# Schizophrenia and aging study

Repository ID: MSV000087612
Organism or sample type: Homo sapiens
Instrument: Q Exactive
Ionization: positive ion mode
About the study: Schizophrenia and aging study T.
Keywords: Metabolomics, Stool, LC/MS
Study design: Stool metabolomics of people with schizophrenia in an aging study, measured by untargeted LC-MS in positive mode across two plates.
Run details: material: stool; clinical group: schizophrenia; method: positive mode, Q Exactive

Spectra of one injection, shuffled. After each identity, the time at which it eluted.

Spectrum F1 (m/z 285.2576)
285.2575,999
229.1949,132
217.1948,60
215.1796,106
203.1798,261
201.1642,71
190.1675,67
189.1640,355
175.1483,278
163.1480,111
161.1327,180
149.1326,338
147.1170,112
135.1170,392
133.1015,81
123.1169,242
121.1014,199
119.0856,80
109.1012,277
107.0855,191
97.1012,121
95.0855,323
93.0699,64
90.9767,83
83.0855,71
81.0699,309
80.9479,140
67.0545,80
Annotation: Composition C21H33+; not identified further. RT = 5.08 min.
Chance of each structure: pregnanediol, CC(O)C1CCC2C3CCC4CC(O)CCC4(C)C3CCC12C as [M+H-2H2O]+ (45%); 5alpha-pregnene-3beta-ol, C=CC1CCC2C3CCC4CC(O)CCC4(C)C3CCC12C as [M+H-H2O]+ (4%); none of these (51%)
Fragment ions: 67.0545 C5H7+; 81.0699 C6H9+; 83.0855 C6H11+; 93.0699 C7H9+ loss of C14H24; 95.0855 C7H11+ loss of C14H22; 97.1012 C7H13+ loss of C14H20; 107.0855 C8H11+ loss of C13H22; 109.1012 C8H13+ loss of C13H20; 119.0856 C9H11+ loss of C12H22; 121.1014 C9H13+ loss of C12H20; 123.1169 C9H15+ loss of C12H18; 133.1015 C10H13+ loss of C11H20; 135.1170 C10H15+ loss of C11H18; 147.1170 C11H15+ loss of C10H18; 149.1326 C11H17+ loss of C10H16; 161.1327 C12H17+ loss of C9H16; 163.1480 C12H19+ loss of C9H14; 175.1483 C13H19+ loss of C8H14; 189.1640 C14H21+ loss of C7H12; 201.1642 C15H21+ loss of C6H12; 203.1798 C15H23+ loss of C6H10; 215.1796 C16H23+ loss of C5H10; 217.1948 C16H25+ loss of C5H8; 229.1949 C17H25+ loss of C4H8; 285.2575 C21H33+ (precursor)

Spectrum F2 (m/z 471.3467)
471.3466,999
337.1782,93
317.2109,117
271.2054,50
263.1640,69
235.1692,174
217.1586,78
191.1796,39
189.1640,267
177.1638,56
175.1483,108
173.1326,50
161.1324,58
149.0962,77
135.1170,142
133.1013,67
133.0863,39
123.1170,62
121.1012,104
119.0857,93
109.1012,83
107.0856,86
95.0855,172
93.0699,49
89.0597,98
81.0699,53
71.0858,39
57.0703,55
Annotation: [M+H]+ of C30H46O4. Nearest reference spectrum enoxolone, CC1(C(=O)O)CCC2(C)CCC3(C)C(=CC(=O)C4C5(C)CCC(O)C(C)(C)C5CCC43C)C2C1; the fit is partial, so an isomer is as likely. Could also be CC1(C(=O)O)CCC2(C)CCC3(C)C(=C2C1)CC(=O)C1C2(C)CCC(O)C(C)(C)C2CCC13C. RT = 5.67 min.
Fragment ions: 81.0699 C6H9+; 93.0699 C7H9+; 95.0855 C7H11+; 107.0856 C8H11+; 109.1012 C8H13+; 119.0857 C9H11+; 121.1012 C9H13+; 123.1170 C9H15+; 133.1013 C10H13+; 135.1170 C10H15+; 149.0962 C10H13O+; 161.1324 C12H17+; 173.1326 C13H17+; 175.1483 C13H19+; 177.1638 C13H21+; 189.1640 C14H21+; 191.1796 C14H23+; 217.1586 C15H21O+; 235.1692 C15H23O2+; 263.1640 C16H23O3+; 271.2054 C19H27O+; 317.2109 C20H29O3+ loss of C10H18O; 471.3466 C30H47O4+ (precursor)

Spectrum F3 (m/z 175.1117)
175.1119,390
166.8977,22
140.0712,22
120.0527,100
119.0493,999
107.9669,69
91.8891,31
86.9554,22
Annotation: Composition C12H15O+; not identified further. RT = 5.87 min.
Fragment ions: 119.0493 C8H7O+ loss of C4H8; 175.1119 C12H15O+ (precursor)

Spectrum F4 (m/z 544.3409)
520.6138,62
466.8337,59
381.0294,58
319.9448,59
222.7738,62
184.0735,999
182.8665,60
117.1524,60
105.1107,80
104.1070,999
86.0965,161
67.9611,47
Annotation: lysophosphatidylcholine; LPC 20:4; C28H50NO7P; [M+H]+. RT = 5.13 min.
Fragment ions: 86.0965 C5H12N+; 104.1070 C5H14NO+; 184.0735 C5H15NO4P+

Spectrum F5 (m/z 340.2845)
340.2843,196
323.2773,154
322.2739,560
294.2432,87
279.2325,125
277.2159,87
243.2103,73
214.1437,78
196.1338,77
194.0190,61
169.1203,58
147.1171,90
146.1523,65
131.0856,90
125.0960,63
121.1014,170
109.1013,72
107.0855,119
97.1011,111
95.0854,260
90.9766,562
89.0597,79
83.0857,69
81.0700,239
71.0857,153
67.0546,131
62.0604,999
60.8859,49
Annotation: Ion C20H38NO3+, likely [M+H]+ of C20H37NO3; structure open. Class: Organonitrogen compounds. RT = 5.11 min.
Fragment ions: 62.0604 C2H8NO+; 67.0546 C5H7+; 71.0857 C5H11+; 81.0700 C6H9+; 83.0857 C6H11+; 95.0854 C7H11+; 97.1011 C7H13+; 107.0855 C8H11+; 109.1013 C8H13+; 121.1014 C9H13+; 125.0960 C8H13O+; 131.0856 C10H11+; 147.1171 C11H15+ loss of C9H23NO3; 196.1338 C11H18NO2+ loss of C9H20O; 214.1437 C11H20NO3+ loss of C9H18; 243.2103 C18H27+ loss of C2H11NO3; 277.2159 C18H29O2+ loss of C2H9NO; 279.2325 C18H31O2+ loss of C2H7NO; 294.2432 C18H32NO2+ loss of C2H6O; 322.2739 C20H36NO2+ loss of H2O; 340.2843 C20H38NO3+ (precursor)

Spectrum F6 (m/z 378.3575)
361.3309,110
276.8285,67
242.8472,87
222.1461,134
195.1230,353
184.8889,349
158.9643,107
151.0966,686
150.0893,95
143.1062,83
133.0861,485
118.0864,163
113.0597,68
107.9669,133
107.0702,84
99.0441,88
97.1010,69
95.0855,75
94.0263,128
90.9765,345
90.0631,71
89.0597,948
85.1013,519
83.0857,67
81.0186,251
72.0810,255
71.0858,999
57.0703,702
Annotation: Composition C21H48NO4+; not identified further. Class: Organooxygen compounds. RT = 6.50 min.
Fragment ions: 57.0703 C4H9+; 71.0858 C5H11+; 81.0186 CH5O4+; 83.0857 C6H11+; 85.1013 C6H13+; 95.0855 C7H11+; 97.1010 C7H13+; 99.0441 C5H7O2+; 107.0702 C4H11O3+; 113.0597 C6H9O2+; 143.1062 C8H15O2+; 151.0966 C6H15O4+; 361.3309 C21H45O4+ loss of NH3

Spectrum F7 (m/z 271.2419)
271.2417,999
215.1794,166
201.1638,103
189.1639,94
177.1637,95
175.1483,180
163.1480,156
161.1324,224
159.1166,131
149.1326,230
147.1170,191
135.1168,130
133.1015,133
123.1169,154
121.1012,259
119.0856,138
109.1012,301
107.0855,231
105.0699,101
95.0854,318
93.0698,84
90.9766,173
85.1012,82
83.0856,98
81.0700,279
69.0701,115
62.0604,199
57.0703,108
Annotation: Composition C20H31+; not identified further. RT = 5.51 min.
Fragment ions: 57.0703 C4H9+; 69.0701 C5H9+; 81.0700 C6H9+ loss of C14H22; 83.0856 C6H11+ loss of C14H20; 85.1012 C6H13+ loss of C14H18; 93.0698 C7H9+ loss of C13H22; 95.0854 C7H11+ loss of C13H20; 105.0699 C8H9+ loss of C12H22; 107.0855 C8H11+ loss of C12H20; 109.1012 C8H13+ loss of C12H18; 119.0856 C9H11+ loss of C11H20; 121.1012 C9H13+ loss of C11H18; 123.1169 C9H15+ loss of C11H16; 133.1015 C10H13+ loss of C10H18; 135.1168 C10H15+ loss of C10H16; 147.1170 C11H15+ loss of C9H16; 149.1326 C11H17+ loss of C9H14; 159.1166 C12H15+ loss of C8H16; 161.1324 C12H17+ loss of C8H14; 163.1480 C12H19+ loss of C8H12; 175.1483 C13H19+ loss of C7H12; 177.1637 C13H21+ loss of C7H10; 189.1639 C14H21+ loss of C6H10; 201.1638 C15H21+ loss of C5H10; 215.1794 C16H23+ loss of C4H8; 271.2417 C20H31+ (precursor)
